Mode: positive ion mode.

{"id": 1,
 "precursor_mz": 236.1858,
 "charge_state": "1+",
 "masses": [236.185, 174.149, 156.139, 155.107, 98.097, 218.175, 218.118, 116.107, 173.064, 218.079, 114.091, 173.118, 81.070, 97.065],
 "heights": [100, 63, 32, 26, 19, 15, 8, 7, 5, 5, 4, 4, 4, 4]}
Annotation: Composition C11H26NO4+; not identified further. It comes off at 1.8 min.
Fragment ions: m/z 236.185 C11H26NO4+ precursor | m/z 218.175 C11H24NO3+ loss of H2O | m/z 174.149 C9H20NO2+ loss of C2H6O2 | m/z 173.118 C9H17O3+ loss of C2H9NO | m/z 156.139 C9H18NO+ loss of C2H8O3 | m/z 155.107 C9H15O2+ loss of C2H11NO2 | m/z 116.107 C6H14NO+ loss of C5H12O3 | m/z 114.091 C6H12NO+ loss of C5H14O3 | m/z 98.097 C6H12N+ loss of C5H14O4 | m/z 97.065 C6H9O+ loss of C5H17NO3 | m/z 81.070 C6H9+ loss of C5H17NO4

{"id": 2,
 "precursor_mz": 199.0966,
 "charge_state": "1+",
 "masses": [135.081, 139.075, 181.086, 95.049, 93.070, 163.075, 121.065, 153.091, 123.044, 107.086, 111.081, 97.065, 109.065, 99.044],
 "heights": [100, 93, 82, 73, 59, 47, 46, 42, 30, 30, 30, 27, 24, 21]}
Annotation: Composition C10H15O4+; not identified further. It comes off at 1.9 min.
Fragment ions: m/z 181.086 C10H13O3+ loss of H2O | m/z 163.075 C10H11O2+ loss of 2 H2O | m/z 153.091 C9H13O2+ loss of CH2O2 | m/z 139.075 C8H11O2+ loss of C2H4O2 | m/z 135.081 C9H11O+ loss of CH2O2 + H2O | m/z 123.044 C7H7O2+ loss of C3H8O2 | m/z 121.065 C8H9O+ loss of C2H6O3 | m/z 111.081 C7H11O+ loss of C3H4O3 | m/z 109.065 C7H9O+ loss of C3H6O3 | m/z 107.086 C8H11+ loss of C2H4O4 | m/z 99.044 C5H7O2+ loss of C5H8O2 | m/z 97.065 C6H9O+ loss of C4H6O3 | m/z 95.049 C6H7O+ loss of C4H8O3 | m/z 93.070 C7H9+ loss of C3H6O4

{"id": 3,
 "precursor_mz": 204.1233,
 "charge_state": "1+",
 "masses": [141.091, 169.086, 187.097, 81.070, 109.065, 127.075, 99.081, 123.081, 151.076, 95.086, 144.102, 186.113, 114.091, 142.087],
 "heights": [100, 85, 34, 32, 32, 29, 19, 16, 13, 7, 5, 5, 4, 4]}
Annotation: Composition C9H18NO4+; not identified further. It comes off at 1.9 min.
Fragment ions: m/z 187.097 C9H15O4+ loss of NH3 | m/z 186.113 C9H16NO3+ loss of H2O | m/z 169.086 C9H13O3+ loss of H2O + NH3 | m/z 151.076 C9H11O2+ loss of 2 H2O + NH3 | m/z 141.091 C8H13O2+ loss of CH5NO2 | m/z 127.075 C7H11O2+ loss of C2H7NO2 | m/z 109.065 C7H9O+ loss of C2H9NO3 | m/z 99.081 C6H11O+ loss of C3H7NO3 | m/z 95.086 C7H11+ loss of C2H7NO4 | m/z 81.070 C6H9+ loss of C3H9NO4

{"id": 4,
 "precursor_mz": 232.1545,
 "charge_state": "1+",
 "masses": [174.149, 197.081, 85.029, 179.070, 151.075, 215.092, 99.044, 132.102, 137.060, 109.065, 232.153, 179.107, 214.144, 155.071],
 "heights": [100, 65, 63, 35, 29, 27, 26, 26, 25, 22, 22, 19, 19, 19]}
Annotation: Composition C11H22NO4+; not identified further. It comes off at 1.9 min.
Fragment ions: m/z 232.153 C11H22NO4+ precursor | m/z 214.144 C11H20NO3+ loss of H2O | m/z 179.107 C11H15O2+ loss of 2 H2O + NH3 | m/z 174.149 C9H20NO2+ loss of C2H2O2 | m/z 155.071 C8H11O3+ loss of C3H11NO | m/z 151.075 C9H11O2+ loss of C2H11NO2 | m/z 137.060 C8H9O2+ loss of C3H13NO2 | m/z 132.102 C6H14NO2+ loss of C5H8O2 | m/z 109.065 C7H9O+ loss of C4H13NO3 | m/z 99.044 C5H7O2+ loss of C6H15NO2 | m/z 85.029 C4H5O2+ loss of C7H17NO2

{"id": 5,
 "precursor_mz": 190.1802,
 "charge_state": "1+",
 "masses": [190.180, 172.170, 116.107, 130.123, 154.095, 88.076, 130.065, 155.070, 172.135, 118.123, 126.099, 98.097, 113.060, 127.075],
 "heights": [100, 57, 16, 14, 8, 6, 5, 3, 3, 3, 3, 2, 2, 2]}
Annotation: Composition C10H24NO2+; not identified further. It comes off at 2.0 min.
Fragment ions: m/z 190.180 C10H24NO2+ precursor | m/z 172.170 C10H22NO+ loss of H2O | m/z 130.123 C7H16NO+ loss of C3H8O | m/z 118.123 C6H16NO+ loss of C4H8O | m/z 116.107 C6H14NO+ loss of C4H10O | m/z 98.097 C6H12N+ loss of C4H12O2 | m/z 88.076 C4H10NO+ loss of C6H14O

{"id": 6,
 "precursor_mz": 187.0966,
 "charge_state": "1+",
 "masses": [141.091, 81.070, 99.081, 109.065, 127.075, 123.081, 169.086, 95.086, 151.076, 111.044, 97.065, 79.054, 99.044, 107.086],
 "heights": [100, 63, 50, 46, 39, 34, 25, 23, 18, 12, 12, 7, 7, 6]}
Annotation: Composition C9H15O4+; not identified further. It comes off at 2.0 min.
Fragment ions: m/z 169.086 C9H13O3+ loss of H2O | m/z 151.076 C9H11O2+ loss of 2 H2O | m/z 141.091 C8H13O2+ loss of CH2O2 | m/z 127.075 C7H11O2+ loss of C2H4O2 | m/z 111.044 C6H7O2+ loss of C3H8O2 | m/z 109.065 C7H9O+ loss of C2H6O3 | m/z 107.086 C8H11+ loss of CH4O4 | m/z 99.081 C6H11O+ loss of C3H4O3 | m/z 99.044 C5H7O2+ loss of C4H8O2 | m/z 97.065 C6H9O+ loss of C3H6O3 | m/z 95.086 C7H11+ loss of C2H4O4 | m/z 81.070 C6H9+ loss of C3H6O4 | m/z 79.054 C6H7+ loss of C3H8O4

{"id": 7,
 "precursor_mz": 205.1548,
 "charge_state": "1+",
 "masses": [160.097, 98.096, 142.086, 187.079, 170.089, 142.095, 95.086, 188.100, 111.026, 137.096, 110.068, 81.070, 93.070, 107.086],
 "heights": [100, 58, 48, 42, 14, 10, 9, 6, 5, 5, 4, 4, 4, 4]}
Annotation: Composition C9H21N2O3+; not identified further. It comes off at 2.0 min.
Fragment ions: m/z 160.097 C7H14NO3+ loss of C2H7N | m/z 142.086 C7H12NO2+ loss of C2H9NO | m/z 107.086 C8H11+ loss of CH10N2O3 | m/z 98.096 C6H12N+ loss of C3H9NO3 | m/z 95.086 C7H11+ loss of C2H10N2O3 | m/z 93.070 C7H9+ loss of C2H12N2O3 | m/z 81.070 C6H9+ loss of C3H12N2O3

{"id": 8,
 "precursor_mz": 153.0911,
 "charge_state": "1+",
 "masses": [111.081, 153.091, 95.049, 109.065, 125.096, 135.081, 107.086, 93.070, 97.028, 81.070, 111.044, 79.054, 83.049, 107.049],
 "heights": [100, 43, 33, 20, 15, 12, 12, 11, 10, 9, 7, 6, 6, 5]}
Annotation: Composition C9H13O2+; not identified further. It comes off at 2.1 min.
Fragment ions: m/z 153.091 C9H13O2+ precursor | m/z 135.081 C9H11O+ loss of H2O | m/z 125.096 C8H13O+ loss of CO | m/z 111.081 C7H11O+ loss of C2H2O | m/z 111.044 C6H7O2+ loss of C3H6 | m/z 109.065 C7H9O+ loss of C2H4O | m/z 107.086 C8H11+ loss of CH2O2 | m/z 107.049 C7H7O+ loss of C2H6O | m/z 97.028 C5H5O2+ loss of C4H8 | m/z 95.049 C6H7O+ loss of C3H6O | m/z 93.070 C7H9+ loss of C2H4O2 | m/z 83.049 C5H7O+ loss of C4H6O | m/z 81.070 C6H9+ loss of C3H4O2 | m/z 79.054 C6H7+ loss of C3H6O2

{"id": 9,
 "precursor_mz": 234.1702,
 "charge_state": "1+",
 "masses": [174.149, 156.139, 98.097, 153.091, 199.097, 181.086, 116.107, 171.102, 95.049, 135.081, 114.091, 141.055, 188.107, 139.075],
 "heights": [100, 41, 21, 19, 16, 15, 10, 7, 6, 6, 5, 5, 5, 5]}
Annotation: Composition C11H24NO4+; not identified further. It comes off at 2.1 min.
Fragment ions: m/z 174.149 C9H20NO2+ loss of C2H4O2 | m/z 171.102 C9H15O3+ loss of C2H9NO | m/z 156.139 C9H18NO+ loss of C2H6O3 | m/z 153.091 C9H13O2+ loss of C2H11NO2 | m/z 139.075 C8H11O2+ loss of C3H13NO2 | m/z 135.081 C9H11O+ loss of C2H13NO3 | m/z 116.107 C6H14NO+ loss of C5H10O3 | m/z 114.091 C6H12NO+ loss of C5H12O3 | m/z 98.097 C6H12N+ loss of C5H12O4 | m/z 95.049 C6H7O+ loss of C5H17NO3

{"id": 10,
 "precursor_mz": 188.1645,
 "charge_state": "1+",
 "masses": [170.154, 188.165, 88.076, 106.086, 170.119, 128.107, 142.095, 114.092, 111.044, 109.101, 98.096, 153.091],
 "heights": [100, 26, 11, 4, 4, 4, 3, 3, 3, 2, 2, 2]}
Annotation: Ion C10H22NO2+, likely [M+H]+ of C10H21NO2; structure open. It comes off at 2.1 min.
Fragment ions: m/z 188.165 C10H22NO2+ precursor | m/z 170.154 C10H20NO+ loss of H2O | m/z 88.076 C4H10NO+ loss of C6H12O

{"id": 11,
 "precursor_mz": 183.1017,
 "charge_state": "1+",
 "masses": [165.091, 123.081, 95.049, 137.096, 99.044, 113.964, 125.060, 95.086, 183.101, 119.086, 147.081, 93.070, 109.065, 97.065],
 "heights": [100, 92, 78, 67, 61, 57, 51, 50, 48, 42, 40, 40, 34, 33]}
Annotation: Composition C10H15O3+; not identified further. It comes off at 2.1 min.
Fragment ions: m/z 183.101 C10H15O3+ precursor | m/z 165.091 C10H13O2+ loss of H2O | m/z 147.081 C10H11O+ loss of 2 H2O | m/z 137.096 C9H13O+ loss of CH2O2 | m/z 125.060 C7H9O2+ loss of C3H6O | m/z 119.086 C9H11+ loss of CH2O2 + H2O | m/z 109.065 C7H9O+ loss of C3H6O2 | m/z 99.044 C5H7O2+ loss of C5H8O | m/z 97.065 C6H9O+ loss of C4H6O2 | m/z 95.086 C7H11+ loss of C3H4O3 | m/z 95.049 C6H7O+ loss of C4H8O2 | m/z 93.070 C7H9+ loss of C3H6O3

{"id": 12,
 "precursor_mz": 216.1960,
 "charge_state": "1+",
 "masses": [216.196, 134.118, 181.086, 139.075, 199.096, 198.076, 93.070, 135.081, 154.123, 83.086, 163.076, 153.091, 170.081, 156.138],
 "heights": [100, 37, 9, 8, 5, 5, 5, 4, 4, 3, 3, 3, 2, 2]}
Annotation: Ion C12H26NO2+, likely [M+H]+ of C12H25NO2; structure open. It comes off at 2.1 min.
Fragment ions: m/z 216.196 C12H26NO2+ precursor | m/z 156.138 C9H18NO+ loss of C3H8O | m/z 154.123 C9H16NO+ loss of C3H10O | m/z 134.118 C6H16NO2+ loss of C6H10 | m/z 93.070 C7H9+ loss of C5H17NO2 | m/z 83.086 C6H11+ loss of C6H15NO2

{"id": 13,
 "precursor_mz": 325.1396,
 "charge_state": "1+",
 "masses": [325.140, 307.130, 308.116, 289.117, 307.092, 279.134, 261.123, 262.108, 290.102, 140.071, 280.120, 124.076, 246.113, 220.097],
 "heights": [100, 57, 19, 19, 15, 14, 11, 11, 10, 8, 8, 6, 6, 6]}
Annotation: Composition C15H21N2O6+; not identified further. It comes off at 2.1 min.
Fragment ions: m/z 325.140 C15H21N2O6+ precursor | m/z 307.130 C15H19N2O5+ loss of H2O | m/z 290.102 C15H16NO5+ loss of H2O + NH3 | m/z 279.134 C14H19N2O4+ loss of CH2O2 | m/z 262.108 C14H16NO4+ loss of CH5NO2 | m/z 261.123 C14H17N2O3+ loss of CH2O2 + H2O | m/z 246.113 C14H16NO3+ loss of CH5NO3 | m/z 220.097 C12H14NO3+ loss of C3H7NO3 | m/z 140.071 C7H10NO2+ loss of C8H11NO4 | m/z 124.076 C7H10NO+

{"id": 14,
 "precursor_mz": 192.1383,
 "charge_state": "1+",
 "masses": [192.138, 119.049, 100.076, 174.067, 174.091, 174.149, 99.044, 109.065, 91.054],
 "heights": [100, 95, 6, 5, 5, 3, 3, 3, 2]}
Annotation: Composition C12H18NO+; not identified further. Likely class: Benzene and substituted derivatives. It comes off at 2.1 min.
Fragment ions: m/z 192.138 C12H18NO+ precursor | m/z 119.049 C8H7O+ loss of C4H11N | m/z 100.076 C5H10NO+ loss of C7H8

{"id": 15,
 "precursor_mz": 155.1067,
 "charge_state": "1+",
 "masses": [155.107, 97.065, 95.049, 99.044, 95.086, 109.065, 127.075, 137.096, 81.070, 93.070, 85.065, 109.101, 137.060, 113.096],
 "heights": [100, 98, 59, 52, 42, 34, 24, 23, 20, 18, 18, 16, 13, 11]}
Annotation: Composition C9H15O2+; not identified further. Possibly formed in the source. It comes off at 2.2 min.
Fragment ions: m/z 155.107 C9H15O2+ precursor | m/z 137.096 C9H13O+ loss of H2O | m/z 127.075 C7H11O2+ loss of C2H4 | m/z 113.096 C7H13O+ loss of C2H2O | m/z 109.101 C8H13+ loss of CH2O2 | m/z 109.065 C7H9O+ loss of C2H6O | m/z 99.044 C5H7O2+ loss of C4H8 | m/z 97.065 C6H9O+ loss of C3H6O | m/z 95.086 C7H11+ loss of C2H4O2 | m/z 95.049 C6H7O+ loss of C3H8O | m/z 93.070 C7H9+ loss of C2H6O2 | m/z 85.065 C5H9O+ loss of C4H6O | m/z 81.070 C6H9+ loss of C3H6O2

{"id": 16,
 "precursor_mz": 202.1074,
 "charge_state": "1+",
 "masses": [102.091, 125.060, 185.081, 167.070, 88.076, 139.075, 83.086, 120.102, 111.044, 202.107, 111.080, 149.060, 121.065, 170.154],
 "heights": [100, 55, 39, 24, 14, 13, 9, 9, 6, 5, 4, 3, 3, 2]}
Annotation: Composition C9H16NO4+; not identified further. It comes off at 2.2 min.
Fragment ions: m/z 202.107 C9H16NO4+ precursor | m/z 185.081 C9H13O4+ loss of NH3 | m/z 167.070 C9H11O3+ loss of H2O + NH3 | m/z 139.075 C8H11O2+ loss of CH5NO2 | m/z 125.060 C7H9O2+ loss of C2H7NO2 | m/z 111.044 C6H7O2+ loss of C3H9NO2 | m/z 83.086 C6H11+ loss of C3H5NO4

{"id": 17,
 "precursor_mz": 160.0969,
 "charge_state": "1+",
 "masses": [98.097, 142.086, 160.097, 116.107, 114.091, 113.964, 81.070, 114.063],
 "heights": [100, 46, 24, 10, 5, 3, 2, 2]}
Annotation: Ion C7H14NO3+, likely [M+H]+ of C7H13NO3; structure open. It comes off at 2.2 min.
Ranked candidates for C7H13NO3 [M+H]+: 7-amino-3-oxoheptanoic acid, NCCCCC(=O)CC(=O)O (0.10) | none of these (0.90)
Fragment ions: m/z 160.097 C7H14NO3+ precursor | m/z 142.086 C7H12NO2+ loss of H2O | m/z 116.107 C6H14NO+ loss of CO2 | m/z 114.091 C6H12NO+ loss of CH2O2 | m/z 98.097 C6H12N+ loss of CH2O3

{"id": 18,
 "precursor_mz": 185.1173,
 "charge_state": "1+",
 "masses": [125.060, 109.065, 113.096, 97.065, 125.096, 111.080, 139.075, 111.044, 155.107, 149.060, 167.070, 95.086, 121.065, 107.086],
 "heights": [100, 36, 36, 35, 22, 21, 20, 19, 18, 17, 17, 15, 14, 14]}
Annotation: Ion C10H17O3+, likely [M+H]+ of C10H16O3; structure open. It comes off at 2.2 min.
Fragment ions: m/z 155.107 C9H15O2+ loss of CH2O | m/z 139.075 C8H11O2+ loss of C2H6O | m/z 125.096 C8H13O+ loss of C2H4O2 | m/z 125.060 C7H9O2+ loss of C3H8O | m/z 121.065 C8H9O+ loss of C2H8O2 | m/z 113.096 C7H13O+ loss of C3H4O2 | m/z 111.080 C7H11O+ loss of C3H6O2 | m/z 111.044 C6H7O2+ loss of C4H10O | m/z 109.065 C7H9O+ loss of C3H8O2 | m/z 107.086 C8H11+ loss of C2H6O3 | m/z 97.065 C6H9O+ loss of C4H8O2 | m/z 95.086 C7H11+ loss of C3H6O3

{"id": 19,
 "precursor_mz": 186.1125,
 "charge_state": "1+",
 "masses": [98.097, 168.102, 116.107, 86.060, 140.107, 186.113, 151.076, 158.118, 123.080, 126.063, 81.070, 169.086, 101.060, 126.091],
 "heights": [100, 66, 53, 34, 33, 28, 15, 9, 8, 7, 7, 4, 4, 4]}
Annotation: Composition C9H16NO3+; not identified further. It comes off at 2.2 min.
Fragment ions: m/z 186.113 C9H16NO3+ precursor | m/z 169.086 C9H13O3+ loss of NH3 | m/z 168.102 C9H14NO2+ loss of H2O | m/z 158.118 C8H16NO2+ loss of CO | m/z 151.076 C9H11O2+ loss of H2O + NH3 | m/z 140.107 C8H14NO+ loss of CH2O2 | m/z 116.107 C6H14NO+ loss of C3H2O2 | m/z 98.097 C6H12N+ loss of C3H4O3 | m/z 86.060 C4H8NO+ loss of C5H8O2 | m/z 81.070 C6H9+ loss of C3H7NO3

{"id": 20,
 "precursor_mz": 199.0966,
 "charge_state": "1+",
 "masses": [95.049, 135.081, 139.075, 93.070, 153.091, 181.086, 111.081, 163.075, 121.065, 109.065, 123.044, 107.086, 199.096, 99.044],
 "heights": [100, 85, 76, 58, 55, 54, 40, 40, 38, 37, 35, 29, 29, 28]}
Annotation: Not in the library, but it fragments like 7,8-dihydroxy-3,5,7-trimethyl-8,8a-dihydro-1H-isochromen-6(7H)-one (CC1=CC2=C(C)C(=O)C(C)(O)C(O)C2CO1) offset by -26.0157 = -C2H2. That gives C10H14O4 ([M+H]+). The link is tentative. It comes off at 2.2 min.
Fragment ions: m/z 199.096 C10H15O4+ precursor | m/z 181.086 C10H13O3+ loss of H2O | m/z 163.075 C10H11O2+ loss of 2 H2O | m/z 153.091 C9H13O2+ loss of CH2O2 | m/z 139.075 C8H11O2+ loss of C2H4O2 | m/z 135.081 C9H11O+ loss of CH2O2 + H2O | m/z 123.044 C7H7O2+ loss of C3H8O2 | m/z 121.065 C8H9O+ loss of C2H6O3 | m/z 111.081 C7H11O+ loss of C3H4O3 | m/z 109.065 C7H9O+ loss of C3H6O3 | m/z 107.086 C8H11+ loss of C2H4O4 | m/z 95.049 C6H7O+ loss of C4H8O3 | m/z 93.070 C7H9+ loss of C3H6O4

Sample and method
Source given for the study: environmental samples
Instrument: Q Exactive
Study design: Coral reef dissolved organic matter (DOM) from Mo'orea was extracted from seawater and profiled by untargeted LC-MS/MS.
Setting: coral reef, Mo'orea
Method: Q Exactive LC-MS/MS, PPL extract
Material: seawater DOM (PPL extract)
Data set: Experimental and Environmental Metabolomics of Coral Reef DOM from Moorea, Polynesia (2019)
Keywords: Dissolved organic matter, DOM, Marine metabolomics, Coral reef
